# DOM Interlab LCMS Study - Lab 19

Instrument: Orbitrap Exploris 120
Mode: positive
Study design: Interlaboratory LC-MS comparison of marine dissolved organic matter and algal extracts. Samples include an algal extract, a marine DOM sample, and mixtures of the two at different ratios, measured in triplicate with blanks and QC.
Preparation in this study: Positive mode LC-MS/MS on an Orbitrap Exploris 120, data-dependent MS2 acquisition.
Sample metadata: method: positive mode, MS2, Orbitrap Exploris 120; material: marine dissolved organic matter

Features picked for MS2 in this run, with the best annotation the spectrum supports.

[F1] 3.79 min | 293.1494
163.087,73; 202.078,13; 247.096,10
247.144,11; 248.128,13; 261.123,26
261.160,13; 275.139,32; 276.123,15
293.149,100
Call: The ion is C15H21N2O4+. Estimated probability 0.91.
Annotated peaks: 163.087 = C9H11N2O+ | 247.096 = C14H15O4+ | 247.144 = C14H19N2O2+ | 248.128 = C14H18NO3+ | 261.123 = C14H17N2O3+ | 275.139 = C15H19N2O3+ | 276.123 = C15H18NO4+ | 293.149 = C15H21N2O4+ precursor

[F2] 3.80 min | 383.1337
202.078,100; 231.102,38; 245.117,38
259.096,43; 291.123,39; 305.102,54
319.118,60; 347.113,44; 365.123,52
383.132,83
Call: Precursor ion composition C18H23O9+; no structure assigned.
Annotated peaks: 231.102 = C14H15O3+ | 245.117 = C15H17O3+ | 259.096 = C15H15O4+ | 291.123 = C16H19O5+ | 305.102 = C16H17O6+ | 319.118 = C17H19O6+ | 347.113 = C18H19O7+ | 365.123 = C18H21O8+ | 383.132 = C18H23O9+ precursor

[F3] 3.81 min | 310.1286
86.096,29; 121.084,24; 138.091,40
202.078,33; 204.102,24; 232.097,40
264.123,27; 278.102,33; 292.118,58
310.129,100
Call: Likely formula C15H19NO6 ([M+H]+, ion C15H20NO6+). Estimated probability 0.83.
Annotated peaks: 86.096 = C5H12N+ | 138.091 = C8H12NO+ | 204.102 = C12H14NO2+ | 232.097 = C13H14NO3+ | 264.123 = C14H18NO4+ | 278.102 = C14H16NO5+ | 292.118 = C15H18NO5+ | 310.129 = C15H20NO6+ precursor

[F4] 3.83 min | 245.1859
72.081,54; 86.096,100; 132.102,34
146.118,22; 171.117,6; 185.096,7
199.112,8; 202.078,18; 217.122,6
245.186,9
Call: Likely formula C12H24N2O3 ([M+H]+, ion C12H25N2O3+). Class: Carboxylic acids and derivatives. Estimated probability 0.92.
Annotated peaks: 72.081 = C4H10N+ | 86.096 = C5H12N+ | 132.102 = C6H14NO2+ | 146.118 = C7H16NO2+ | 245.186 = C12H25N2O3+ precursor
Structure candidates for C12H24N2O3 [M+H]+, most likely first: COC(=O)C(CC(C)C)NC(=O)C(N)C(C)C 0.19 | none of these 0.81

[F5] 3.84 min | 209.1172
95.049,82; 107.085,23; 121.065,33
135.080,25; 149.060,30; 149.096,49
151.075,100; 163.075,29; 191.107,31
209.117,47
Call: The ion is C12H17O3+. Estimated probability 0.99.
Annotated peaks: 95.049 = C6H7O+ | 107.085 = C8H11+ | 121.065 = C8H9O+ | 135.080 = C9H11O+ | 149.060 = C9H9O2+ | 149.096 = C10H13O+ | 151.075 = C9H11O2+ | 163.075 = C10H11O2+ | 191.107 = C12H15O2+ | 209.117 = C12H17O3+ precursor

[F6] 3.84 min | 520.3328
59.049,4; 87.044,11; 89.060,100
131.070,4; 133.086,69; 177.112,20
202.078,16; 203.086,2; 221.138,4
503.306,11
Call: [M+NH4]+ of C22H46O12. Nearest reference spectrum undecaethylene glycol, OCCOCCOCCOCCOCCOCCOCCOCCOCCOCCOCCO; the fit is partial, so an isomer is as likely. Belongs to Organooxygen compounds.
Annotated peaks: 87.044 = C4H7O2+ | 89.060 = C4H9O2+ | 131.070 = C6H11O3+ | 133.086 = C6H13O3+ | 177.112 = C8H17O4+ | 221.138 = C10H21O5+ | 503.306 = C22H47O12+

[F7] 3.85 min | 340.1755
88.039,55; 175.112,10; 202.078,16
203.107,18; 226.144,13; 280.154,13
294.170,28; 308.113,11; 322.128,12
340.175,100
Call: Likely formula C17H25NO6 ([M+H]+, ion C17H26NO6+). Estimated probability 0.83.
Annotated peaks: 88.039 = C3H6NO2+ | 175.112 = C12H15O+ | 203.107 = C13H15O2+ | 226.144 = C12H20NO3+ | 280.154 = C15H22NO4+ | 294.170 = C16H24NO4+ | 340.175 = C17H26NO6+ precursor

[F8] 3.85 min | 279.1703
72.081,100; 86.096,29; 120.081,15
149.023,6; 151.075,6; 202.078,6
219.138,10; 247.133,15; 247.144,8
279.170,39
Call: Likely formula C15H22N2O3 ([M+H]+, ion C15H23N2O3+). Class: Carboxylic acids and derivatives. Estimated probability 0.91.
Annotated peaks: 72.081 = C4H10N+ | 86.096 = C5H12N+ | 120.081 = C8H10N+ | 149.023 = C8H5O3+ | 151.075 = C9H11O2+ | 219.138 = C14H19O2+ | 247.144 = C14H19N2O2+ | 279.170 = C15H23N2O3+ precursor

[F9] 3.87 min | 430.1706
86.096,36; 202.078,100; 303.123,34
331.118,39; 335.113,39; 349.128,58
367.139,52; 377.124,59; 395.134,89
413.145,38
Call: The ion is C19H28NO10+. Estimated probability 1.00.
Annotated peaks: 303.123 = C17H19O5+ | 331.118 = C18H19O6+ | 335.113 = C17H19O7+ | 349.128 = C18H21O7+ | 367.139 = C18H23O8+ | 377.124 = C19H21O8+ | 395.134 = C19H23O9+ | 413.145 = C19H25O10+

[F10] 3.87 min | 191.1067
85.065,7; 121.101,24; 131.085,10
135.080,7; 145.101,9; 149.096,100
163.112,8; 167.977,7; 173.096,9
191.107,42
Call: The ion is C12H15O2+. Estimated probability 1.00.
Annotated peaks: 85.065 = C5H9O+ | 131.085 = C10H11+ | 135.080 = C9H11O+ | 145.101 = C11H13+ | 149.096 = C10H13O+ | 163.112 = C11H15O+ | 173.096 = C12H13O+ | 191.107 = C12H15O2+ precursor

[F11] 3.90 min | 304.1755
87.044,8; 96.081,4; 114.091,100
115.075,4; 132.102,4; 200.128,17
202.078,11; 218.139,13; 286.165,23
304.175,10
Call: Likely formula C14H25NO6 ([M+H]+, ion C14H26NO6+). Class: Fatty Acyls. Estimated probability 0.95.
Annotated peaks: 87.044 = C4H7O2+ | 96.081 = C6H10N+ | 114.091 = C6H12NO+ | 132.102 = C6H14NO2+ | 200.128 = C10H18NO3+ | 218.139 = C10H20NO4+ | 286.165 = C14H24NO5+ | 304.175 = C14H26NO6+ precursor

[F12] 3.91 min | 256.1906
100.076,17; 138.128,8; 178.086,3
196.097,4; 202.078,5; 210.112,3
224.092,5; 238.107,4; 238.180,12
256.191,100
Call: The ion is C14H26NO3+. Estimated probability 0.99.
Annotated peaks: 100.076 = C5H10NO+ | 138.128 = C9H16N+ | 238.180 = C14H24NO2+ | 256.191 = C14H26NO3+ precursor

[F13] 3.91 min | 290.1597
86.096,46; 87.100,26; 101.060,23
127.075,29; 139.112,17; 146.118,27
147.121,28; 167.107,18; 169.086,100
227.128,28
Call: The ion is C13H24NO6+. Estimated probability 0.91.
Annotated peaks: 86.096 = C5H12N+ | 101.060 = C5H9O2+ | 127.075 = C7H11O2+ | 139.112 = C9H15O+ | 146.118 = C7H16NO2+ | 167.107 = C10H15O2+ | 169.086 = C9H13O3+ | 227.128 = C12H19O4+

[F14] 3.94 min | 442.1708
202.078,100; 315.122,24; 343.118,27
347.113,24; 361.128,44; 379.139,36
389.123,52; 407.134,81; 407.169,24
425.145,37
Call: The ion is C20H28NO10+. Estimated probability 0.99.
Annotated peaks: 315.122 = C18H19O5+ | 343.118 = C19H19O6+ | 347.113 = C18H19O7+ | 361.128 = C19H21O7+ | 379.139 = C19H23O8+ | 389.123 = C20H21O8+ | 407.134 = C20H23O9+ | 425.145 = C20H25O10+

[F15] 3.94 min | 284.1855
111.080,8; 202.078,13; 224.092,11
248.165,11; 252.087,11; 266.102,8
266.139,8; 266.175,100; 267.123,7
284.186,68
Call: The ion is C15H26NO4+. Estimated probability 1.00.
Annotated peaks: 111.080 = C7H11O+ | 248.165 = C15H22NO2+ | 266.175 = C15H24NO3+ | 284.186 = C15H26NO4+ precursor

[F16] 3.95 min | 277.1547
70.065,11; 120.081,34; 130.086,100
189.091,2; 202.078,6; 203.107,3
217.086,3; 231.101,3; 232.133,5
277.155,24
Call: Likely formula C15H20N2O3 ([M+H]+, ion C15H21N2O3+). Class: Carboxylic acids and derivatives. Estimated probability 0.95.
Annotated peaks: 70.065 = C4H8N+ | 120.081 = C8H10N+ | 130.086 = C6H12NO2+ | 232.133 = C14H18NO2+ | 277.155 = C15H21N2O3+ precursor

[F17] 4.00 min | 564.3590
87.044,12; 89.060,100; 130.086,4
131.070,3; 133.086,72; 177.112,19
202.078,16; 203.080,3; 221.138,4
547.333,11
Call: Formula C24H50O13, ion [M+NH4]+. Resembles dodecaethylene glycol (OCCOCCOCCOCCOCCOCCOCCOCCOCCOCCOCCOCCO) but not peak for peak; possibly an isomer. (Organic oxygen compounds / Organooxygen compounds).
Annotated peaks: 87.044 = C4H7O2+ | 89.060 = C4H9O2+ | 131.070 = C6H11O3+ | 133.086 = C6H13O3+ | 177.112 = C8H17O4+ | 221.138 = C10H21O5+ | 547.333 = C24H51O13+

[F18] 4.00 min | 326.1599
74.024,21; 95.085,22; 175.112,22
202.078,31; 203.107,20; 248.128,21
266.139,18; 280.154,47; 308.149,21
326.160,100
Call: Likely formula C16H23NO6 ([M+H]+, ion C16H24NO6+). Class: Carboxylic acids and derivatives. Estimated probability 0.85.
Annotated peaks: 74.024 = C2H4NO2+ | 95.085 = C7H11+ | 175.112 = C12H15O+ | 203.107 = C13H15O2+ | 248.128 = C14H18NO3+ | 266.139 = C14H20NO4+ | 280.154 = C15H22NO4+ | 308.149 = C16H22NO5+ | 326.160 = C16H24NO6+ precursor

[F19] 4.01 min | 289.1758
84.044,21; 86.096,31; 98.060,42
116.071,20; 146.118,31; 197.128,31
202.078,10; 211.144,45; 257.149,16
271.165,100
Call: Likely formula C13H24N2O5 ([M+H]+, ion C13H25N2O5+). Class: Carboxylic acids and derivatives. Estimated probability 0.97.
Annotated peaks: 84.044 = C4H6NO+ | 86.096 = C5H12N+ | 98.060 = C5H8NO+ | 116.071 = C5H10NO2+ | 146.118 = C7H16NO2+ | 197.128 = C10H17N2O2+ | 211.144 = C11H19N2O2+ | 257.149 = C12H21N2O4+ | 271.165 = C13H23N2O4+
Structure candidates for C13H24N2O5 [M+H]+, most likely first: COC(=O)CCC(N)C(=O)NC(CC(C)C)C(=O)OC (in silico) 0.13 | none of these 0.87

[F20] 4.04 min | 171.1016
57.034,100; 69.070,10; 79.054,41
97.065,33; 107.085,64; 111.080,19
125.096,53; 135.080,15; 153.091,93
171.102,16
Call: Likely formula C9H14O3 ([M+H]+, ion C9H15O3+). Estimated probability 0.88.
Annotated peaks: 57.034 = C3H5O+ | 69.070 = C5H9+ | 79.054 = C6H7+ | 97.065 = C6H9O+ | 107.085 = C8H11+ | 111.080 = C7H11O+ | 125.096 = C8H13O+ | 135.080 = C9H11O+ | 153.091 = C9H13O2+ | 171.102 = C9H15O3+ precursor
Structure candidates for C9H14O3 [M+H]+, most likely first: 5-(3-oxopentyl)oxolan-2-one, CCC(=O)CCC1CCC(=O)O1 0.20 | none of these 0.80

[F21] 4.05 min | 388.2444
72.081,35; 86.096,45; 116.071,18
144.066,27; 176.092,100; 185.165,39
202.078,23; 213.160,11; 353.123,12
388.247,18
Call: Likely formula C18H33N3O6 ([M+H]+, ion C18H34N3O6+). Estimated probability 0.99.
Annotated peaks: 72.081 = C4H10N+ | 86.096 = C5H12N+ | 116.071 = C5H10NO2+ | 144.066 = C6H10NO3+ | 176.092 = C7H14NO4+ | 185.165 = C10H21N2O+ | 213.160 = C11H21N2O2+ | 388.247 = C18H34N3O6+ precursor

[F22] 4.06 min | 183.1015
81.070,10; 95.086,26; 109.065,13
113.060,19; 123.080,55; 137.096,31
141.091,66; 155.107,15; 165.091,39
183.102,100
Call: The ion is C10H15O3+. Estimated probability 1.00.
Annotated peaks: 81.070 = C6H9+ | 95.086 = C7H11+ | 109.065 = C7H9O+ | 113.060 = C6H9O2+ | 141.091 = C8H13O2+ | 155.107 = C9H15O2+ | 165.091 = C10H13O2+ | 183.102 = C10H15O3+ precursor

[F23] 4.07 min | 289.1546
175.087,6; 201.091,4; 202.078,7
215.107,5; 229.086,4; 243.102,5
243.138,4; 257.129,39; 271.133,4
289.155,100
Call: Likely formula C16H20N2O3 ([M+H]+, ion C16H21N2O3+). Estimated probability 0.76.
Annotated peaks: 175.087 = C10H11N2O+ | 201.091 = C13H13O2+ | 215.107 = C14H15O2+ | 229.086 = C14H13O3+ | 243.102 = C15H15O3+ | 257.129 = C15H17N2O2+ | 289.155 = C16H21N2O3+ precursor
Structure candidates for C16H20N2O3 [M+H]+, most likely first: COC(=O)c1ccc(C)cc1C1=NC(C)(C(C)C)C(=O)N1 0.06 | Imazamethabenz methyl (meta), COC(=O)c1cc(C)ccc1C1=NC(C)(C(C)C)C(=O)N1 0.04 | none of these 0.90

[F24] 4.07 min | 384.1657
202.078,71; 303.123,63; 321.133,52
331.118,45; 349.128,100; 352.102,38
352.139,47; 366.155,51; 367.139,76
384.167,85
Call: The ion is C18H26NO8+. Estimated probability 1.00.
Annotated peaks: 303.123 = C17H19O5+ | 321.133 = C17H21O6+ | 331.118 = C18H19O6+ | 349.128 = C18H21O7+ | 352.139 = C17H22NO7+ | 366.155 = C18H24NO7+ | 367.139 = C18H23O8+ | 384.167 = C18H26NO8+ precursor

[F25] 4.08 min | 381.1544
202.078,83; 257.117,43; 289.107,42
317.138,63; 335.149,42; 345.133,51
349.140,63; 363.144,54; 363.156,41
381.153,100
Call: Likely formula C19H24O8 ([M+H]+, ion C19H25O8+). Estimated probability 0.96.
Annotated peaks: 257.117 = C16H17O3+ | 289.107 = C16H17O5+ | 317.138 = C18H21O5+ | 335.149 = C18H23O6+ | 345.133 = C19H21O6+ | 363.144 = C19H23O7+ | 381.153 = C19H25O8+ precursor

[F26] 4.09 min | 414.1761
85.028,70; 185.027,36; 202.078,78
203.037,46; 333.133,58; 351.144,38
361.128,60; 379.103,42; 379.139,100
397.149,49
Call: The ion is C19H28NO9+. Estimated probability 0.99.
Annotated peaks: 85.028 = C4H5O2+ | 333.133 = C18H21O6+ | 351.144 = C18H23O7+ | 361.128 = C19H21O7+ | 379.139 = C19H23O8+ | 397.149 = C19H25O9+

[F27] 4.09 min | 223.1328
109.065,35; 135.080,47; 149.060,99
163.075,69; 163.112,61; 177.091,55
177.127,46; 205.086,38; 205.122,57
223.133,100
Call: The ion is C13H19O3+. Estimated probability 1.00.
Annotated peaks: 109.065 = C7H9O+ | 135.080 = C9H11O+ | 149.060 = C9H9O2+ | 163.075 = C10H11O2+ | 163.112 = C11H15O+ | 177.091 = C11H13O2+ | 177.127 = C12H17O+ | 205.122 = C13H17O2+ | 223.133 = C13H19O3+ precursor

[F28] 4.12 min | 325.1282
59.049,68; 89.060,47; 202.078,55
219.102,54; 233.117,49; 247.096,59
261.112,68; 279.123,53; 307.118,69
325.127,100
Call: Likely formula C16H20O7 ([M+H]+, ion C16H21O7+). Estimated probability 0.81.
Annotated peaks: 59.049 = C3H7O+ | 89.060 = C4H9O2+ | 219.102 = C13H15O3+ | 233.117 = C14H17O3+ | 247.096 = C14H15O4+ | 261.112 = C15H17O4+ | 279.123 = C15H19O5+ | 307.118 = C16H19O6+ | 325.127 = C16H21O7+ precursor

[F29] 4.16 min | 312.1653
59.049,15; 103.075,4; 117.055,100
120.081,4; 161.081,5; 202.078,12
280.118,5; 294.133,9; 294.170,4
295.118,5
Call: Likely formula C12H22O8 ([M+NH4]+, ion C12H26NO8+). Estimated probability 0.97.
Annotated peaks: 59.049 = C3H7O+ | 103.075 = C5H11O2+ | 117.055 = C5H9O3+ | 161.081 = C7H13O4+
Structure candidates for C12H22O8 [M+NH4]+, most likely first: COC(=O)COCCOCCOCCOCC(=O)OC 0.09 | CC(O)C(=O)OCCOCCOCCOC(=O)C(C)O 0.08 | O=C(O)CCOCCOCCOCCOCCC(=O)O 0.06 | COCC(=O)OCCOCCOCCOC(=O)COC 0.04 | none of these 0.73

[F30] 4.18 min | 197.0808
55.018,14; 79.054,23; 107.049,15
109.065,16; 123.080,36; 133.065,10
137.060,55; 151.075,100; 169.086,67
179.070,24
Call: The ion is C10H13O4+. Estimated probability 1.00.
Annotated peaks: 55.018 = C3H3O+ | 79.054 = C6H7+ | 107.049 = C7H7O+ | 109.065 = C7H9O+ | 133.065 = C9H9O+ | 137.060 = C8H9O2+ | 151.075 = C9H11O2+ | 169.086 = C9H13O3+ | 179.070 = C10H11O3+
